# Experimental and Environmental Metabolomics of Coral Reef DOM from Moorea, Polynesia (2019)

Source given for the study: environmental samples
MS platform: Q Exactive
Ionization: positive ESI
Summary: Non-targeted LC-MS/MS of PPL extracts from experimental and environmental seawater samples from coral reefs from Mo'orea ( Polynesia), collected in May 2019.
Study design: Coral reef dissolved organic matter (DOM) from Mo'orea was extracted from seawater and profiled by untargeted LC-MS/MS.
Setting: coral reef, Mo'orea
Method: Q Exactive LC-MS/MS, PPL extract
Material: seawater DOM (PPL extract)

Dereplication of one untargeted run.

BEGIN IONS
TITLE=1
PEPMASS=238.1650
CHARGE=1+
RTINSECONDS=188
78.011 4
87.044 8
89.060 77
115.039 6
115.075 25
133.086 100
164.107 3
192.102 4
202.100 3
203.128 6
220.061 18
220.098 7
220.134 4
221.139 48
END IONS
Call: Composition C10H24NO5+; not identified further. Likely class: Organooxygen compounds.
Peak assignments: 87.044 C4H7O2+ loss of C6H17NO3; 89.060 C4H9O2+ loss of C6H15NO3; 115.039 C5H7O3+ loss of C5H17NO2; 115.075 C6H11O2+ loss of C4H13NO3; 133.086 C6H13O3+ loss of C4H11NO2; 203.128 C10H19O4+ loss of H2O + NH3; 221.139 C10H21O5+ loss of NH3

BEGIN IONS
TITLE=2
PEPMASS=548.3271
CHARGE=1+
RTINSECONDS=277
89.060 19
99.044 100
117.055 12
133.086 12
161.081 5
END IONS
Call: C23H50NO13+; most likely C23H46O13 as [M+NH4]+. No structure assigned.
Chance of each structure for C23H46O13 [M+NH4]+: O=C(O)CCOCCOCCOCCOCCOCCOCCOCCOCCOCCOCCO 13%; O=C(CCOCCOCCOCCOCCOCCOCCOCCOCCOCCO)OCCO (in silico) 8%; none of these 79%
Peak assignments: 89.060 C4H9O2+; 99.044 C5H7O2+; 117.055 C5H9O3+; 133.086 C6H13O3+; 161.081 C7H13O4+

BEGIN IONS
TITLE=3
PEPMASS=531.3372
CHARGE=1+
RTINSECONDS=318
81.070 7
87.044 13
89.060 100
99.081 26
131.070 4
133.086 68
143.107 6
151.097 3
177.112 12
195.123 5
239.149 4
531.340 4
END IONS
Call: Composition C24H51O12+; not identified further. Likely class: Organooxygen compounds.
Peak assignments: 81.070 C6H9+; 87.044 C4H7O2+; 89.060 C4H9O2+; 99.081 C6H11O+; 133.086 C6H13O3+; 143.107 C8H15O2+; 177.112 C8H17O4+; 195.123 C8H19O5+; 239.149 C10H23O6+; 531.340 C24H51O12+ (precursor)

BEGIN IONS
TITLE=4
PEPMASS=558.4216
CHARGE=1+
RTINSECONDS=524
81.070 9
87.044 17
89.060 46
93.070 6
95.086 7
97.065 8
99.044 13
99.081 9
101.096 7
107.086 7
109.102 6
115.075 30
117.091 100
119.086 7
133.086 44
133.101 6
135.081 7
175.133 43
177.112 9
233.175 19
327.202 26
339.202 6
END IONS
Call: C27H60NO10+; most likely C27H56O10 as [M+NH4]+. No structure assigned. Likely class: Organooxygen compounds.
Peak assignments: 81.070 C6H9+; 87.044 C4H7O2+; 89.060 C4H9O2+; 93.070 C7H9+; 95.086 C7H11+; 97.065 C6H9O+; 99.044 C5H7O2+; 99.081 C6H11O+; 101.096 C6H13O+; 107.086 C8H11+; 109.102 C8H13+; 115.075 C6H11O2+; 117.091 C6H13O2+; 119.086 C9H11+; 133.086 C6H13O3+; 133.101 C10H13+; 135.081 C9H11O+; 175.133 C9H19O3+; 177.112 C8H17O4+; 233.175 C12H25O4+; 327.202 C14H31O8+

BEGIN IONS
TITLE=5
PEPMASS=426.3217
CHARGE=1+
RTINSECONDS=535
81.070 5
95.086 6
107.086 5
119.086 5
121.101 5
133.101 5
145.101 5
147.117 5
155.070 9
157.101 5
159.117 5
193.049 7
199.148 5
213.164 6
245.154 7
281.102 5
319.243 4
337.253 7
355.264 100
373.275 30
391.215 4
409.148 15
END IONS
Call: Level 3: C24H40O5 | [M+NH4]+ | cholic acid or isomer | CC(CCC(=O)O)C1CCC2C3C(O)CC4CC(O)CCC4(C)C3CC(O)C12C. Compound class: Lipids and lipid-like molecules > Steroids and steroid derivatives.
Peak assignments: 81.070 C6H9+; 95.086 C7H11+; 107.086 C8H11+; 119.086 C9H11+; 121.101 C9H13+; 133.101 C10H13+; 145.101 C11H13+; 147.117 C11H15+; 157.101 C12H13+; 159.117 C12H15+; 199.148 C15H19+; 213.164 C16H21+; 337.253 C24H33O+ loss of H11NO4; 355.264 C24H35O2+ loss of H9NO3; 373.275 C24H37O3+ loss of 2 H2O + NH3

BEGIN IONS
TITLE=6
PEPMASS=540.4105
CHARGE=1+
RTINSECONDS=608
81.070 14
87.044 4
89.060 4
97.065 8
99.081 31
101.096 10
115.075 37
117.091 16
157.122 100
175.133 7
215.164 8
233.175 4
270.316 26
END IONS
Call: Composition C27H58NO9+; not identified further. Likely class: Organooxygen compounds.
Peak assignments: 81.070 C6H9+; 97.065 C6H9O+; 99.081 C6H11O+; 101.096 C6H13O+; 115.075 C6H11O2+; 117.091 C6H13O2+; 157.122 C9H17O2+; 175.133 C9H19O3+; 215.164 C12H23O3+; 270.316 C18H40N+

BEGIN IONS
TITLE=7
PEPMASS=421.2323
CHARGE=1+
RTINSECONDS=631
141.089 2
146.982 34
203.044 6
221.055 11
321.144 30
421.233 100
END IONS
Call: C18H39NaO7P+; most likely C18H39O7P as [M+Na]+. No structure assigned. Likely class: Organic phosphoric acids and derivatives.
Chance of each structure for C18H39O7P [M+Na]+: Tri(butoxyethyl)phosphate, CCCCOCCOP(=O)(OCCOCCCC)OCCOCCCC 17%; none of these 83%
Peak assignments: 141.089 C6H14NaO2+; 146.982 C2H5NaO4P+; 203.044 C6H13NaO4P+; 221.055 C6H15NaO5P+; 321.144 C12H27NaO6P+ loss of C6H12O; 421.233 C18H39NaO7P+ (precursor)

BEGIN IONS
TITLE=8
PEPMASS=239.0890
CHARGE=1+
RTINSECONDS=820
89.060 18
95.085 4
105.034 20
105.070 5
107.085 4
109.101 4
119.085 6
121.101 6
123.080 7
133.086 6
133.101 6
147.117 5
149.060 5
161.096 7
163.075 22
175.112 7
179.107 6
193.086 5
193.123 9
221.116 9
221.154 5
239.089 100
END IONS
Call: Composition C10H16NaO5+; not identified further. This ion alone may not settle the call.
Peak assignments: 89.060 C4H9O2+ loss of C6H7NaO3; 95.085 C7H11+ loss of C3H5NaO5; 105.034 C7H5O+ loss of C3H11NaO4; 105.070 C8H9+ loss of C2H7NaO5; 107.085 C8H11+ loss of C2H5NaO5; 109.101 C8H13+ loss of C2H3NaO5; 119.085 C9H11+ loss of CH5NaO5; 121.101 C9H13+ loss of CH3NaO5; 123.080 C8H11O+ loss of C2H5NaO4; 133.086 C6H13O3+ loss of C4H3NaO2; 149.060 C9H9O2+ loss of CH7NaO3; 163.075 C10H11O2+ loss of H5NaO3; 239.089 C10H16NaO5+ (precursor)
